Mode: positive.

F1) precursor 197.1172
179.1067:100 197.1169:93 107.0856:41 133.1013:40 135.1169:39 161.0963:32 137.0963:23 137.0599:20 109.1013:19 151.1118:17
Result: C11H16O3, [M+H]+: Loliolide or an isomer (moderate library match). CC1(C)CC(O)CC2(C)OC(=O)C=C12. Retention 13.8 min.
Peak assignments: 107.0856 C8H11+; 109.1013 C8H13+; 133.1013 C10H13+; 135.1169 C10H15+; 137.0599 C8H9O2+; 137.0963 C9H13O+; 151.1118 C10H15O+; 161.0963 C11H13O+; 179.1067 C11H15O2+; 197.1169 precursor

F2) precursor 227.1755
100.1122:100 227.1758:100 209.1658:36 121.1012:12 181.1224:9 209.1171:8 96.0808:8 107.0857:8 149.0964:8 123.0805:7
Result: Composition C12H23N2O2+; not identified further. Retention 13.8 min.
Peak assignments: 96.0808 C6H10N+; 100.1122 C6H14N+; 107.0857 C8H11+; 121.1012 C9H13+; 123.0805 C8H11O+; 149.0964 C10H13O+; 181.1224 C11H17O2+; 209.1658 C12H21N2O+; 227.1758 precursor

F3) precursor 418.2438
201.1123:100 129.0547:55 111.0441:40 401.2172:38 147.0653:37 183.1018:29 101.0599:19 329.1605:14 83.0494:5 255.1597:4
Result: Level 3: C20H32O8 | [M+NH4]+ | (AA-BD)2 cylic or isomer | O=C1CCCCC(=O)OCCCCOC(=O)CCCCC(=O)OCCCCO1. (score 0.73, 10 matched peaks). Retention 13.9 min.
Peak assignments: 83.0494 C5H7O+; 101.0599 C5H9O2+; 111.0441 C6H7O2+; 129.0547 C6H9O3+; 147.0653 C6H11O4+; 183.1018 C10H15O3+; 201.1123 C10H17O4+; 255.1597 C14H23O4+; 401.2172 C20H33O8+

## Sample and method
Source given for the study: environmental samples
Acquired on: Q Exactive
Preparation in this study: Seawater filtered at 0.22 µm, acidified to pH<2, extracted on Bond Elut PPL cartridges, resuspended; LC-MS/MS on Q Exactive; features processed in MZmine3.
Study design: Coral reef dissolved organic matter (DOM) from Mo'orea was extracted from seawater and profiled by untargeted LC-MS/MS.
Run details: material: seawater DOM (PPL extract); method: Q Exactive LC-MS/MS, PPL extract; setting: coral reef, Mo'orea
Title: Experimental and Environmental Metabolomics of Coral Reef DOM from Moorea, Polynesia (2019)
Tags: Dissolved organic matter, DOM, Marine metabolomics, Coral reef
